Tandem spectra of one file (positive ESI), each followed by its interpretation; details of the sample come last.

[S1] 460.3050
    93.0698; 44 <C7H9+>
    95.0490; 41 <C6H7O+>
    95.0854; 44 <C7H11+>
    107.0854; 39
    121.0647; 102 <C8H9O+>
    133.1012; 57 <C10H13+>
    135.0803; 342 <C9H11O+>
    135.1165; 48 <C10H15+>
    145.1011; 78 <C11H13+>
    149.0961; 153 <C10H13O+>
    163.1116; 383 <C11H15O+>
    164.1059; 77
    178.1225; 213 <C11H16NO+>
    192.1378; 47 <C12H18NO+>
    234.1851; 999 <C15H24NO+>
    235.1884; 66
    246.1853; 44 <C16H24NO+>
    280.1900; 726 <C16H26NO3+ (loss of C11H16O2)>
    281.1931; 54
    378.2788; 81 <C26H36NO+ (loss of CH6O4)>
    396.2891; 97 <C26H38NO2+ (loss of CH2O2 + H2O)>
    442.2962; 45 <C27H40NO4+ (loss of H2O)>
Result: Composition C27H42NO5+; not identified further. Elutes at 4.4 min.

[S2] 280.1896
    121.1010; 24
    123.1167; 27
    149.0960; 34
    150.1276; 37
    164.1069; 56 <C10H14NO+ (loss of C6H12O2)>
    178.1225; 270 <C11H16NO+ (loss of C5H10O2)>
    192.1381; 39
    206.1902; 31
    234.1851; 999 <C15H24NO+ (loss of CH2O2)>
    235.1885; 76
    280.1900; 366 <precursor>
Result: Composition C16H26NO3+; not identified further. Likely class: Carboxylic acids and derivatives. Elutes at 4.4 min.

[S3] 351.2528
    67.0545; 503 <C5H7+>
    69.0701; 450 <C5H9+>
    71.0857; 809
    79.0543; 423 <C6H7+>
    81.0699; 879 <C6H9+>
    91.0541; 393 <C7H7+>
    93.0698; 632 <C7H9+>
    95.0855; 870 <C7H11+>
    99.0804; 651 <C6H11O+>
    107.0855; 553 <C8H11+>
    109.1012; 473 <C8H13+>
    119.0854; 458 <C9H11+>
    121.1011; 769 <C9H13+>
    133.1011; 999 <C10H13+>
    135.1167; 463 <C10H15+>
    147.1167; 399 <C11H15+>
    163.1116; 418 <C11H15O+ (loss of C10H20O3)>
    165.1273; 836 <C11H17O+ (loss of C10H18O3)>
    231.1741; 448 <C16H23O+ (loss of C5H12O3)>
    315.2315; 960 <C21H31O2+ (loss of 2 H2O)>
    333.2416; 445 <C21H33O3+ (loss of H2O)>
    333.2789; 576
Result: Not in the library, but it fragments like Oxandrolone (CC12COC(=O)CC1CCC1C2CCC2(C)C1CCC2(C)O) offset by +44.0262 = +C2H4O. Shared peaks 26, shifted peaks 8. Likely C21H34O4, observed as [M+H]+. The link is tentative. Elutes at 4.5 min.

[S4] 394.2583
    81.0699; 79 <C6H9+>
    93.0698; 115 <C7H9+>
    95.0854; 62 <C7H11+>
    105.0697; 80 <C8H9+>
    107.0490; 144 <C7H7O+>
    107.0854; 74 <C8H11+>
    119.0854; 70 <C9H11+>
    121.0647; 119 <C8H9O+>
    121.1010; 181 <C9H13+>
    131.0854; 90 <C10H11+>
    133.1010; 128 <C10H13+>
    135.0802; 999 <C9H11O+>
    145.1010; 89 <C11H13+>
    147.0802; 68 <C10H11O+>
    149.0960; 213 <C10H13O+>
    151.1115; 64 <C10H15O+>
    161.0959; 63 <C11H13O+>
    163.1115; 112 <C11H15O+>
    177.0908; 105 <C11H13O2+>
    227.1274; 76 <C12H19O4+ (loss of C10H17NO)>
    327.1948; 73 <C21H27O3+ (loss of CH9NO2)>
    359.2215; 162 <C22H31O4+ (loss of H2O + NH3)>
Result: Composition C22H36NO5+; not identified further. Elutes at 4.4 min.

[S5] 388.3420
    55.0547; 65 <C4H7+>
    57.0703; 218 <C4H9+>
    67.0545; 201 <C5H7+>
    69.0701; 128 <C5H9+>
    81.0700; 387 <C6H9+>
    83.0856; 130 <C6H11+>
    85.0648; 212 <C5H9O+>
    89.0597; 147
    93.0698; 80 <C7H9+>
    95.0855; 488 <C7H11+>
    97.1011; 120 <C7H13+>
    107.0855; 79 <C8H11+>
    109.1011; 323 <C8H13+>
    121.1011; 115 <C9H13+>
    123.1167; 167 <C9H15+>
    133.0859; 92
    135.1168; 97 <C10H15+>
    137.1324; 84 <C10H17+>
    149.1327; 68 <C11H17+>
    317.2831; 134 <C22H37O+ (loss of H9NO3)>
    335.2940; 999 <C22H39O2+ (loss of 2 H2O + NH3)>
    336.2974; 93
Result: Composition C22H46NO4+; not identified further. Likely class: Fatty Acyls. Elutes at 4.4 min.

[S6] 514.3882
    81.0700; 24 <C6H9+>
    83.0856; 13 <C6H11+>
    95.0855; 39 <C7H11+>
    109.1012; 34 <C8H13+>
    110.0598; 19 <C6H8NO+>
    119.0854; 21 <C9H11+>
    121.1009; 14 <C9H13+>
    123.1166; 18 <C9H15+>
    124.0756; 26 <C7H10NO+>
    133.1012; 22 <C10H13+>
    135.1167; 15 <C10H15+>
    149.1325; 12 <C11H17+>
    151.1480; 14 <C11H19+>
    158.0964; 17 <C11H12N+>
    176.1069; 38 <C11H14NO+>
    190.1223; 15 <C12H16NO+>
    199.1481; 11 <C15H19+>
    368.3315; 21 <C26H42N+ (loss of C6H10O4)>
    378.3154; 66 <C27H40N+ (loss of C5H12O4)>
    396.3258; 158 <C27H42NO+ (loss of C5H10O3)>
    397.3293; 19
    514.3887; 999 <precursor>
Result: The ion is best explained as C32H52NO4+. Elutes at 4.4 min.

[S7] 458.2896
    81.0336; 157 <C5H5O+>
    81.0699; 72 <C6H9+>
    89.0597; 106
    95.0854; 99 <C7H11+>
    107.0858; 70 <C8H11+>
    109.1012; 76 <C8H13+>
    119.0854; 73 <C9H11+>
    121.1011; 65 <C9H13+>
    133.0859; 60
    133.1011; 77 <C10H13+>
    135.0803; 939 <C9H11O+>
    151.1117; 93 <C10H15O+>
    166.1224; 74 <C10H16NO+>
    178.1226; 151 <C11H16NO+>
    179.1066; 96 <C11H15O2+>
    234.1851; 999 <C15H24NO+>
    262.1797; 414 <C16H24NO2+ (loss of C11H16O3)>
    277.1402; 84
    280.1901; 805 <C16H26NO3+ (loss of C11H14O2)>
    306.1486; 71
    307.1525; 117 <C17H23O5+ (loss of C10H17N)>
    308.1455; 63
Result: Best ion formula, uncertain: C27H40NO5+. Elutes at 4.5 min.

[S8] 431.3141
    69.0702; 98 <C5H9+>
    81.0700; 186 <C6H9+>
    89.0597; 175
    95.0855; 299 <C7H11+>
    107.0853; 143 <C8H11+>
    109.1011; 223 <C8H13+>
    119.0854; 103 <C9H11+>
    121.1009; 145 <C9H13+>
    123.1167; 140 <C9H15+>
    133.0858; 115
    135.1166; 109 <C10H15+>
    137.1325; 115 <C10H17+>
    147.1169; 96 <C11H15+>
    149.1324; 124 <C11H17+>
    177.0913; 102 <C11H13O2+>
    177.1638; 117 <C13H21+>
    205.1949; 222 <C15H25+>
    243.1379; 106 <C16H19O2+ (loss of C11H24O2)>
    245.1531; 112 <C16H21O2+ (loss of C11H22O2)>
    395.2944; 492 <C27H39O2+ (loss of 2 H2O)>
    413.3041; 111 <C27H41O3+ (loss of H2O)>
    431.3148; 999 <precursor>
Result: Ion C27H43O4+, likely [M+H]+ of C27H42O4; structure open. Elutes at 4.4 min.

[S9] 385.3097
    81.0700; 322 <C6H9+>
    95.0854; 530 <C7H11+>
    107.0854; 220 <C8H11+>
    109.1011; 370 <C8H13+>
    119.0854; 210 <C9H11+>
    121.1011; 240 <C9H13+>
    123.0803; 196 <C8H11O+>
    123.1166; 236 <C9H15+>
    133.0647; 310 <C9H9O+>
    135.1165; 190 <C10H15+>
    145.1011; 186 <C11H13+>
    147.1168; 204 <C11H15+>
    149.1324; 194 <C11H17+>
    159.1169; 215 <C12H15+>
    163.1481; 278 <C12H19+>
    171.1167; 216 <C13H15+>
    177.1637; 999 <C13H21+>
    203.1794; 194 <C15H23+ (loss of C11H18O2)>
    215.1430; 182 <C15H19O+ (loss of C11H22O)>
    273.2571; 250 <C20H33+ (loss of C6H8O2)>
    367.2997; 648 <C26H39O+ (loss of H2O)>
    385.3105; 239 <precursor>
Result: Composition C26H41O2+; not identified further. Elutes at 4.4 min.

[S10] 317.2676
    55.0547; 132 <C4H7+>
    57.0340; 134 <C3H5O+>
    57.0703; 919 <C4H9+>
    67.0545; 300 <C5H7+>
    69.0702; 650 <C5H9+>
    71.0858; 795 <C5H11+>
    81.0700; 727 <C6H9+>
    83.0856; 461 <C6H11+>
    85.1013; 516 <C6H13+>
    95.0855; 999 <C7H11+>
    97.1012; 365 <C7H13+>
    107.0852; 93 <C8H11+>
    109.1011; 597 <C8H13+>
    111.1167; 349 <C8H15+>
    123.1168; 323 <C9H15+ (loss of C9H22O4)>
    125.1325; 117 <C9H17+ (loss of C9H20O4)>
    135.1171; 90 <C10H15+ (loss of C8H22O4)>
    137.1325; 196 <C10H17+ (loss of C8H20O4)>
    151.1480; 93 <C11H19+ (loss of C7H18O4)>
    225.2217; 93 <C15H29O+ (loss of C3H8O3)>
    243.2312; 137 <C15H31O2+ (loss of C3H6O2)>
    299.2573; 938 <C18H35O3+ (loss of H2O)>
Result: Lipid MG 15:0 (C18H36O4, [M+H]+); chains and positions are not fixed. Elutes at 4.4 min.

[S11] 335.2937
    55.0547; 100 <C4H7+>
    57.0703; 196 <C4H9+>
    67.0545; 654 <C5H7+>
    69.0701; 191 <C5H9+>
    71.0858; 53 <C5H11+>
    79.0543; 59 <C6H7+>
    81.0700; 999 <C6H9+>
    83.0856; 178 <C6H11+>
    85.0648; 150 <C5H9O+>
    89.0597; 61
    93.0699; 85 <C7H9+>
    95.0855; 995 <C7H11+>
    97.1011; 138 <C7H13+>
    107.0854; 83 <C8H11+>
    109.1011; 664 <C8H13+>
    121.1011; 139 <C9H13+>
    123.1167; 381 <C9H15+>
    135.1167; 97 <C10H15+>
    137.1324; 136 <C10H17+ (loss of C12H22O2)>
    151.1480; 52 <C11H19+ (loss of C11H20O2)>
    317.2834; 122 <C22H37O+ (loss of H2O)>
    335.2941; 548 <precursor>
Result: Composition C22H39O2+; not identified further. Likely class: Fatty Acyls. Possibly an in-source product of S5. Elutes at 4.4 min.

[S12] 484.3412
    81.0700; 38 <C6H9+>
    83.0856; 39 <C6H11+>
    95.0855; 97 <C7H11+>
    109.1011; 56 <C8H13+>
    123.1167; 36 <C9H15+>
    147.0804; 30 <C10H11O+>
    151.1481; 30 <C11H19+>
    172.0756; 38 <C11H10NO+>
    174.0912; 36 <C11H12NO+>
    186.0909; 28
    240.1379; 64 <C16H18NO+>
    254.1535; 33 <C17H20NO+>
    303.1742; 24
    350.2837; 36 <C25H36N+ (loss of C5H10O4)>
    367.2992; 40 <C26H39O+ (loss of C4H7NO3)>
    382.3108; 60 <C26H40NO+ (loss of C4H6O3)>
    392.2946; 711 <C27H38NO+ (loss of C3H8O3)>
    393.2979; 74
    406.3098; 44 <C28H40NO+ (loss of C2H6O3)>
    424.3208; 278 <C28H42NO2+ (loss of C2H4O2)>
    425.3245; 32
    484.3425; 999 <precursor>
Result: Ion C30H46NO4+, likely [M+H]+ of C30H45NO4; structure open. Elutes at 4.4 min.

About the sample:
Source given for the study: environmental samples
Mass spectrometer: Q Exactive
Preparation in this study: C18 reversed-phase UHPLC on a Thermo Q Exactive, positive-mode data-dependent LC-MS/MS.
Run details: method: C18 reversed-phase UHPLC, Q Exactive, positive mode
Study: EMP 500 Metabolomics
MassIVE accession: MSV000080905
